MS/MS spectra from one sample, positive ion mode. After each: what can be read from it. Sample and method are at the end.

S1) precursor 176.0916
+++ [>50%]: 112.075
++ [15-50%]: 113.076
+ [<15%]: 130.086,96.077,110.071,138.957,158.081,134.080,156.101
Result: Fragment formulas: 158.081 C7H12NO3+, 130.086 C6H12NO2+, 112.075 C6H10NO+. Ion C7H14NO4+, likely [M+H]+ of C7H13NO4; structure open. Likely class: Carboxylic acids and derivatives. (p = 0.87). Elutes at 114 s.
Structure candidates for C7H13NO4 [M+H]+, most likely first: 2-aminoheptanedioic acid, NC(CCCCC(=O)O)C(=O)O, p=19% | other, p=81%

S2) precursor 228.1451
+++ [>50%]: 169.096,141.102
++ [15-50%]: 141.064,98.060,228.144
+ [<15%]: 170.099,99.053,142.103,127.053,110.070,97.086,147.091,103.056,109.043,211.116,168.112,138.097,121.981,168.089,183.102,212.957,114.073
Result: Main product ions: 141.102 C7H13N2O+, 98.060 C5H8NO+. Ion C9H18N5O2+, likely [M+H]+ of C9H17N5O2; structure open. Likely class: Carboxylic acids and derivatives. (p = 0.96). Elutes at 121 s.
Structure candidates for C9H17N5O2 [M+H]+, most likely first: CC1NC(=O)C(CCCNC(=N)N)NC1=O (in silico), p=15% | other, p=85%

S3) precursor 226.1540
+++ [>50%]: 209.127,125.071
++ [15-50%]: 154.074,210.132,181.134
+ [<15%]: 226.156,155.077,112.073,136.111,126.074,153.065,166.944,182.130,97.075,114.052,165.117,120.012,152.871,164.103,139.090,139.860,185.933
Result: Assigned ions: 209.127 C11H17N2O2+, 181.134 C10H17N2O+, 125.071 C6H9N2O+. Ion C11H20N3O2+, likely [M+H]+ of C11H19N3O2; structure open. Likely class: Carboxylic acids and derivatives. (p = 0.89). Elutes at 233 s.
Structure candidates for C11H19N3O2 [M+H]+, most likely first: NCCCCC1NC(=O)C2CCCN2C1=O, p=39% | other, p=61%

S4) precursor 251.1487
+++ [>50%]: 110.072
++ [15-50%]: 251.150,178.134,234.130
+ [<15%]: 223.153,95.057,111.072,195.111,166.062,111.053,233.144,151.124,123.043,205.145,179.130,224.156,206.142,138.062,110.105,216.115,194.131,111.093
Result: Peaks explained: 223.153 C11H19N4O+, 195.111 C10H15N2O2+, 178.134 C10H16N3+, 110.072 C5H8N3+. Composition C12H19N4O2+; not identified further. Likely class: Carboxylic acids and derivatives. (p = 1.00). Elutes at 319 s.

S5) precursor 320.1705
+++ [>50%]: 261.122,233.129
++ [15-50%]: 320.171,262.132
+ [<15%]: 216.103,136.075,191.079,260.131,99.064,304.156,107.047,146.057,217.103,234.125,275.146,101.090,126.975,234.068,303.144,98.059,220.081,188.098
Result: Peaks explained: 262.132 C12H16N5O2+, 261.122 C14H17N2O3+, 233.129 C13H17N2O2+. Ion C15H22N5O3+, likely [M+H]+ of C15H21N5O3; structure open. (p = 0.92). Elutes at 374 s.
Structure candidates for C15H21N5O3 [M+H]+, most likely first: N=C(N)NCCCC1NC(=O)C(Cc2ccc(O)cc2)NC1=O, p=45% | other, p=55%

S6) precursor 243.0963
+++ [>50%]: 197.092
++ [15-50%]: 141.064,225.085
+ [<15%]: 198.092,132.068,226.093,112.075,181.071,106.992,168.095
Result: Fragments: 225.085 C10H13N2O4+, 197.092 C9H13N2O3+, 141.064 C6H9N2O2+, 112.075 C6H10NO+. Ion C10H15N2O5+, likely [M+H]+ of C10H14N2O5; structure open. (p = 0.96). Elutes at 394 s.
Structure candidates for C10H14N2O5 [M+H]+, most likely first: O=C(O)CCC1NC(=O)C2CC(O)CN2C1=O (in silico), p=13% | O=C(O)C(O)CC1NC(=O)C2CCCN2C1=O (in silico), p=3% | other, p=84%

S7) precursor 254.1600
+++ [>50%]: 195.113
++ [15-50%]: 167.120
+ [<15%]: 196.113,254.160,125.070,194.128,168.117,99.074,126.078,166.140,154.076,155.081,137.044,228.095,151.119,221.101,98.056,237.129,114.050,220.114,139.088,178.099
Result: Peaks explained: 195.113 C10H15N2O2+, 194.128 C10H16N3O+, 167.120 C9H15N2O+, 125.070 C6H9N2O+. Ion C11H20N5O2+, likely [M+H]+ of C11H19N5O2; structure open. Likely class: Carboxylic acids and derivatives. (p = 0.95). Elutes at 418 s.
Structure candidates for C11H19N5O2 [M+H]+, most likely first: Verpacamide A, NC(N)=NCCCC1NC(=O)C2CCCN2C1=O, p=35% | other, p=65%

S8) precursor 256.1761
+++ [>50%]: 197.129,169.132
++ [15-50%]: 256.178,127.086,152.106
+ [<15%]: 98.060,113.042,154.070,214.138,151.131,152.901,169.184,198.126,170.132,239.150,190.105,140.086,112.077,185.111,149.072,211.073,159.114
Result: Assigned ions: 239.150 C11H19N4O2+, 197.129 C10H17N2O2+, 152.106 C9H14NO+, 127.086 C6H11N2O+, 112.077 C6H10NO+, 98.060 C5H8NO+. Ion C11H22N5O2+, likely [M+H]+ of C11H21N5O2; structure open. (p = 0.93). Elutes at 492 s.
Structure candidates for C11H21N5O2 [M+H]+, most likely first: CC(C)C1NC(=O)C(CCCNC(=N)N)NC1=O (in silico), p=15% | CC1CC(C(N)=O)NC(=O)C1CCCN=C(N)N, p=3% | CC1CC(NC(=O)CCCCN=C(N)N)C(=O)N1, p=3% | other, p=79%

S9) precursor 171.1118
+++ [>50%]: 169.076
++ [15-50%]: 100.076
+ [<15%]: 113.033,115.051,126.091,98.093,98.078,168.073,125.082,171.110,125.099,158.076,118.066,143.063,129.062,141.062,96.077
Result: Unassigned. Elutes at 517 s.

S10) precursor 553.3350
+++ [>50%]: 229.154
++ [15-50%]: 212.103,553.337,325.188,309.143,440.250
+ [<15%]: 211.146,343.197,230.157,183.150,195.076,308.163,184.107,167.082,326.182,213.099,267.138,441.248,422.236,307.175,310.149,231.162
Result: Ion C26H45N6O7+, likely [M+H]+ of C26H44N6O7; structure open. (p = 0.99). Elutes at 518 s.

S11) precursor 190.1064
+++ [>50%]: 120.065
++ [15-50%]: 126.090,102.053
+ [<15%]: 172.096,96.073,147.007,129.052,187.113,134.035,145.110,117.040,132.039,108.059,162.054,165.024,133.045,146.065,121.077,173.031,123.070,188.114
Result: Main product ions: 172.096 C8H14NO3+, 126.090 C7H12NO+, 120.065 C4H10NO3+, 102.053 C4H8NO2+. Composition C8H16NO4+; not identified further. Likely class: Carboxylic acids and derivatives. (p = 1.00). Elutes at 519 s.

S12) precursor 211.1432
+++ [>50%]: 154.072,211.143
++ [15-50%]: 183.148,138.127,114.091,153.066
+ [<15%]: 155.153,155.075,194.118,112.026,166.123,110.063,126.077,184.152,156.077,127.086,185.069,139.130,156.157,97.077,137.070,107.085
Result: Main product ions: 183.148 C10H19N2O+, 138.127 C9H16N+. Formula only (level 4): ion C11H19N2O2+; adduct uncertain. Elutes at 547 s.

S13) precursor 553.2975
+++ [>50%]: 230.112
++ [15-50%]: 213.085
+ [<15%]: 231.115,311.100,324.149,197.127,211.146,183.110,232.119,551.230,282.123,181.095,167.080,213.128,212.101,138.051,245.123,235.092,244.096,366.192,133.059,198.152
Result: Fragment formulas: 324.149 C10H22N5O7+, 311.100 C12H15N4O6+. Ion C25H41N6O8+, likely [M+H]+ of C25H40N6O8; structure open. (p = 0.94). Elutes at 554 s.
Structure candidates for C25H40N6O8 [M+H]+, most likely first: CCC(C)C(NC(=O)C1CCC(=O)N1)C(=O)NC(C(=O)N1CCCC1C(=O)NC(CC(N)=O)C(=O)O)C(C)C (in silico), p=10% | other, p=90%

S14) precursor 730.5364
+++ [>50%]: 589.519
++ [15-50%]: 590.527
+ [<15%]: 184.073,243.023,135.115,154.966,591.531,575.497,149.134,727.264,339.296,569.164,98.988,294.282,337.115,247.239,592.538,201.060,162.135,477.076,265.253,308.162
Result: Composition C40H77NO8P+; not identified further. Likely class: Glycerophospholipids. (p = 0.99). Elutes at 644 s.

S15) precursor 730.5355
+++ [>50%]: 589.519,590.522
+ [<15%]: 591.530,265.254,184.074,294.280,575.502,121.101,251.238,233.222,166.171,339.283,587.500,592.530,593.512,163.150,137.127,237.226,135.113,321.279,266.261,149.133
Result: Assigned ions: 590.522 C34H73NO4P+, 589.519 C38H69O4+, 294.280 C19H36NO+, 265.254 C18H33O+. Composition C40H77NO8P+; not identified further. Likely class: Glycerophospholipids. (p = 0.99). Elutes at 678 s.

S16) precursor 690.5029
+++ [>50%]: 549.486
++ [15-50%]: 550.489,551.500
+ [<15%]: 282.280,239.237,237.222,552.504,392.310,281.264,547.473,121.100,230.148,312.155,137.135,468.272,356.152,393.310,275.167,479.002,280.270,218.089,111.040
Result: Main product ions: 547.473 C35H63O4+, 282.280 C18H36NO+, 239.237 C16H31O+, 237.222 C16H29O+, 121.100 C9H13+. Composition C37H73NO8P+; not identified further. Likely class: Glycerophospholipids. (p = 0.97). Elutes at 679 s.

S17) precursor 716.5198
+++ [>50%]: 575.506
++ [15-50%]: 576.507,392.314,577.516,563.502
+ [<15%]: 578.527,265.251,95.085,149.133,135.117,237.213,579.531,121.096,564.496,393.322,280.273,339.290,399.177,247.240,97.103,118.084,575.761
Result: Peaks explained: 575.506 C37H67O4+, 392.314 C24H42NO3+. Level 3: PE 34:2 | C39H74NO8P | [M+H]+. Sum composition; the individual chains are not resolved. Elutes at 692 s.

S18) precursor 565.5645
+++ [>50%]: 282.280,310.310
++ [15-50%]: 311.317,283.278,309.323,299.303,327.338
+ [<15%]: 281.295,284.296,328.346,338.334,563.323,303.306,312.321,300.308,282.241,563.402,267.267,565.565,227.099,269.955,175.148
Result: Assigned ions: 310.310 C20H40NO+, 282.280 C18H36NO+. Ion C36H73N2O2+, likely [M+H]+ of C36H72N2O2; structure open. (p = 0.96). Elutes at 719 s.
Structure candidates for C36H72N2O2 [M+H]+, most likely first: N-[2-(hexadecanoylamino)ethyl]octadecanamide, CCCCCCCCCCCCCCCCCC(=O)NCCNC(=O)CCCCCCCCCCCCCCC, p=55% | other, p=45%

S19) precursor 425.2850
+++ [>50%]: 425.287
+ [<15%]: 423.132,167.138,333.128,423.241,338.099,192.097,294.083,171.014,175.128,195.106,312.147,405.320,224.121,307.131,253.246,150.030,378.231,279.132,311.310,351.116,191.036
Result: Unknown. Elutes at 721 s.

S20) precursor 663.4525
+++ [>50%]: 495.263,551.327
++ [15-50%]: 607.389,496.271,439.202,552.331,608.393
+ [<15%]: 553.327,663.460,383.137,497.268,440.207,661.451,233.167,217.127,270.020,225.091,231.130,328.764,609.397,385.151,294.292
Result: Main product ions: 607.389 C38H56O4P+, 551.327 C34H48O4P+, 495.263 C30H40O4P+. [M+H]+, C42H63O4P, CC(C)(C)c1ccc(OP(=O)(Oc2ccc(C(C)(C)C)cc2C(C)(C)C)Oc2ccc(C(C)(C)C)cc2C(C)(C)C)c(C(C)(C)C)c1, Tris(2,4-di-tert-butylphenyl)phosphate [level 2]. Class: Organic phosphoric acids and derivatives. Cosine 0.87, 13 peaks. Elutes at 802 s.

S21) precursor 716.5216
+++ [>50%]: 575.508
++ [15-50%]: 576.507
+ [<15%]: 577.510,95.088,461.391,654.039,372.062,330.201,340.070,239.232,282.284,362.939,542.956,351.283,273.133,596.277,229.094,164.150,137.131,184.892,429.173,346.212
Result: Fragments: 576.507 C33H71NO4P+, 575.508 C37H67O4+, 137.131 C10H17+. PE 34:2, C39H74NO8P, [M+H]+; phosphatidylethanolamine by its class-specific fragments. Elutes at 869 s.

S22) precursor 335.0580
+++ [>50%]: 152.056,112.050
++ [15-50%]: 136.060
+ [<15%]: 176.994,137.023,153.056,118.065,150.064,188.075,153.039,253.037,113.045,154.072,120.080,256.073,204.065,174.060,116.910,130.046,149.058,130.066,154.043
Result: Unassigned. Elutes at 1101 s.

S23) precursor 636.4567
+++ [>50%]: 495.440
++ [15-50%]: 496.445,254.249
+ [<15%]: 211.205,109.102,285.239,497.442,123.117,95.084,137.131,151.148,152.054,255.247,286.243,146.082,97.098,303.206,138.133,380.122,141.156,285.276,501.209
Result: Fragments: 495.440 C31H59O4+, 254.249 C16H32NO+, 211.205 C14H27O+, 123.117 C9H15+, 109.102 C8H13+. Level 3: PE 28:0 | C33H66NO8P | [M+H]+. Elutes at 1146 s.

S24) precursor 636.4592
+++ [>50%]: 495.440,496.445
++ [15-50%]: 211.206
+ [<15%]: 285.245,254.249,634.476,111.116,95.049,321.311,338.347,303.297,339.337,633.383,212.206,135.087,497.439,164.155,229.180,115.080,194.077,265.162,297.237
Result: Main product ions: 495.440 C31H59O4+, 211.206 C14H27O+. Fragments are those of a phosphatidylethanolamine. Mass fits PE 28:0, C33H66NO8P, as [M+H]+. Elutes at 1181 s.

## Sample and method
Study organism: Colostethus panamansis
MS platform: maXis
Study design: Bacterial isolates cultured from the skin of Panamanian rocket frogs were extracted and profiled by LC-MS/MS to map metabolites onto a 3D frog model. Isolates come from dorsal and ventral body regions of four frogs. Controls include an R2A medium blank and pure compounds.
Sample: extract: ethyl acetate; medium: R2A broth; setting: ventral skin
Project: 3D molecular cartography of the Panamanian rocket frog Colostethus panamansis (Dendrobatidae)
Keywords: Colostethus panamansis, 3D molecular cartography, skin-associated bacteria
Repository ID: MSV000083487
